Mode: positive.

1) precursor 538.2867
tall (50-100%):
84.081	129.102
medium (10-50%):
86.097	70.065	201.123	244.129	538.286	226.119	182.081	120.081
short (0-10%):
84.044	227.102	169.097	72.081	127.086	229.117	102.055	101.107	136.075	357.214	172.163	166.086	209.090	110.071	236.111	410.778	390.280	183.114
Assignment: Likely formula C25H39N5O8 ([M+H]+, ion C25H40N5O8+). Likely class: Polypeptides. Observed at 82 s.
Chance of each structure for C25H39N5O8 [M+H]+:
  CC(C)CC(NC(=O)C(CC(=O)O)NC(=O)C(N)CCCCN)C(=O)NC(Cc1ccc(O)cc1)C(=O)O (in silico) 0.17
  CCC(C)C(NC(=O)C(CC(=O)O)NC(=O)C(N)CCCCN)C(=O)NC(Cc1ccc(O)cc1)C(=O)O (in silico) 0.04
  something else 0.79
Peak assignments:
  70.065 = C4H8N+
  72.081 = C4H10N+
  84.044 = C4H6NO+
  84.081 = C5H10N+
  86.097 = C5H12N+
  101.107 = C5H13N2+
  102.055 = C4H8NO2+
  120.081 = C8H10N+
  127.086 = C6H11N2O+
  129.102 = C6H13N2O+
  169.097 = C8H13N2O2+
  182.081 = C9H12NO3+
  201.123 = C9H17N2O3+
  226.119 = C10H16N3O3+
  227.102 = C10H15N2O4+
  229.117 = C10H17N2O4+
  244.129 = C10H18N3O4+
  538.286 = precursor

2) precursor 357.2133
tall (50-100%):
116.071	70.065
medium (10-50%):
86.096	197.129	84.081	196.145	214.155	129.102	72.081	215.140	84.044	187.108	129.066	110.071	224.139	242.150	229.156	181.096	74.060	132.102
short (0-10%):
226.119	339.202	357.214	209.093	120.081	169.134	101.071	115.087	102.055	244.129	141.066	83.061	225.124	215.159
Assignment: Likely formula C16H28N4O5 ([M+H]+, ion C16H29N4O5+). Likely class: Carboxylic acids and derivatives. Observed at 82 s.
Chance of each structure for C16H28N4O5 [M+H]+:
  Gln-Ile-Pro, CCC(C)C(NC(=O)C(N)CCC(N)=O)C(=O)N1CCCC1C(=O)O 0.15
  Gln-Leu-Pro, CC(C)CC(NC(=O)C(N)CCC(N)=O)C(=O)N1CCCC1C(=O)O 0.08
  something else 0.77
Peak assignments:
  70.065 = C4H8N+
  72.081 = C4H10N+
  74.060 = C3H8NO+
  83.061 = C4H7N2+
  84.044 = C4H6NO+
  84.081 = C5H10N+
  86.096 = C5H12N+
  101.071 = C4H9N2O+
  102.055 = C4H8NO2+
  110.071 = C5H8N3+
  115.087 = C5H11N2O+
  116.071 = C5H10NO2+
  120.081 = C8H10N+
  129.066 = C5H9N2O2+
  129.102 = C6H13N2O+
  132.102 = C6H14NO2+
  141.066 = C6H9N2O2+
  169.134 = C9H17N2O+ (loss of C7H12N2O4)
  181.096 = C9H13N2O2+ (loss of C7H16N2O3)
  187.108 = C8H15N2O3+ (loss of C8H14N2O2)
  196.145 = C10H18N3O+ (loss of C6H11NO4)
  197.129 = C10H17N2O2+ (loss of C6H12N2O3)
  209.093 = C10H13N2O3+ (loss of C6H16N2O2)
  214.155 = C10H20N3O2+ (loss of C6H9NO3)
  215.140 = C10H19N2O3+ (loss of C6H10N2O2)
  224.139 = C11H18N3O2+ (loss of C5H11NO3)
  225.124 = C11H17N2O3+ (loss of C5H12N2O2)
  226.119 = C10H16N3O3+ (loss of C6H13NO2)
  229.156 = C11H21N2O3+ (loss of C5H8N2O2)
  242.150 = C11H20N3O3+ (loss of C5H9NO2)
  244.129 = C10H18N3O4+ (loss of C6H11NO)
  339.202 = C16H27N4O4+ (loss of H2O)
  357.214 = precursor

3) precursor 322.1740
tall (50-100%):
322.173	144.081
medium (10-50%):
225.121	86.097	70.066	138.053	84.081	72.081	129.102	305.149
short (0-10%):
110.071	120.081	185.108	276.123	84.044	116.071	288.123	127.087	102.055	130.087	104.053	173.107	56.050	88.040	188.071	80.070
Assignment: Likely formula C14H25N3O4 ([M+Na]+, ion C14H25N3NaO4+). Observed at 82 s.
Peak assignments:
  70.066 = C4H8N+
  72.081 = C4H10N+
  84.044 = C4H6NO+
  84.081 = C5H10N+
  86.097 = C5H12N+
  102.055 = C4H8NO2+
  110.071 = C5H8N3+
  116.071 = C5H10NO2+
  120.081 = C8H10N+
  127.087 = C6H11N2O+ (loss of C8H14NNaO3)
  129.102 = C6H13N2O+ (loss of C8H12NNaO3)
  130.087 = C6H12NO2+ (loss of C8H13N2NaO2)
  138.053 = C5H9NNaO2+ (loss of C9H16N2O2)
  144.081 = C10H10N+ (loss of C4H15N2NaO4)
  173.107 = C11H13N2+ (loss of C3H12NNaO4)
  185.108 = C12H13N2+ (loss of C2H12NNaO4)
  225.121 = C9H18N2NaO3+ (loss of C5H7NO)
  322.173 = precursor

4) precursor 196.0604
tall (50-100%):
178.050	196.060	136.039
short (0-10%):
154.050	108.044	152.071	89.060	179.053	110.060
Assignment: Likely formula C9H9NO4 ([M+H]+, ion C9H10NO4+). Observed at 84 s.
Peak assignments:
  108.044 = C6H6NO+ (loss of C3H4O3)
  136.039 = C7H6NO2+ (loss of C2H4O2)
  152.071 = C8H10NO2+ (loss of CO2)
  154.050 = C7H8NO3+ (loss of C2H2O)
  178.050 = C9H8NO3+ (loss of H2O)
  196.060 = precursor

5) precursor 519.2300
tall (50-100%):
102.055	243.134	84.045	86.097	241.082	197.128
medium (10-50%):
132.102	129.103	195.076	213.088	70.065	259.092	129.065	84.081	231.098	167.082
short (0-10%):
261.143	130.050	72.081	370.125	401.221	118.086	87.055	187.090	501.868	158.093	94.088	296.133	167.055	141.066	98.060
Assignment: Likely formula C21H34N4O11 ([M+H]+, ion C21H35N4O11+). Observed at 85 s.
Chance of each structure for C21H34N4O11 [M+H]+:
  CC(C)CC(NC(=O)C(CCC(=O)O)NC(=O)C(CCC(=O)O)NC(=O)C(N)CCC(=O)O)C(=O)O (in silico) 0.09
  CCC(C)C(NC(=O)C(CCC(=O)O)NC(=O)C(CCC(=O)O)NC(=O)C(N)CCC(=O)O)C(=O)O (in silico) 0.06
  something else 0.85
Peak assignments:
  70.065 = C4H8N+
  72.081 = C4H10N+
  84.045 = C4H6NO+
  84.081 = C5H10N+
  86.097 = C5H12N+
  87.055 = C3H7N2O+
  102.055 = C4H8NO2+
  118.086 = C5H12NO2+
  129.065 = C5H9N2O2+
  129.103 = C6H13N2O+
  130.050 = C5H8NO3+
  132.102 = C6H14NO2+
  141.066 = C6H9N2O2+
  158.093 = C6H12N3O2+
  167.055 = C5H11O6+
  167.082 = C8H11N2O2+
  195.076 = C9H11N2O3+
  197.128 = C10H17N2O2+
  213.088 = C9H13N2O4+
  231.098 = C9H15N2O5+
  241.082 = C10H13N2O5+
  243.134 = C11H19N2O4+
  259.092 = C10H15N2O6+
  261.143 = C11H21N2O5+
  370.125 = C15H20N3O8+ (loss of C6H15NO3)

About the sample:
Source: Homo sapiens
Acquired on: Q Exactive
Preparation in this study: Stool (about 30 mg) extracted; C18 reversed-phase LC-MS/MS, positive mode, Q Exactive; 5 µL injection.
This injection: method: C18 reversed-phase, positive mode, Q Exactive; material: feces; clinical group: inflammatory bowel disease
Project: SEED - Hyperbaric
Keywords: stool
Repository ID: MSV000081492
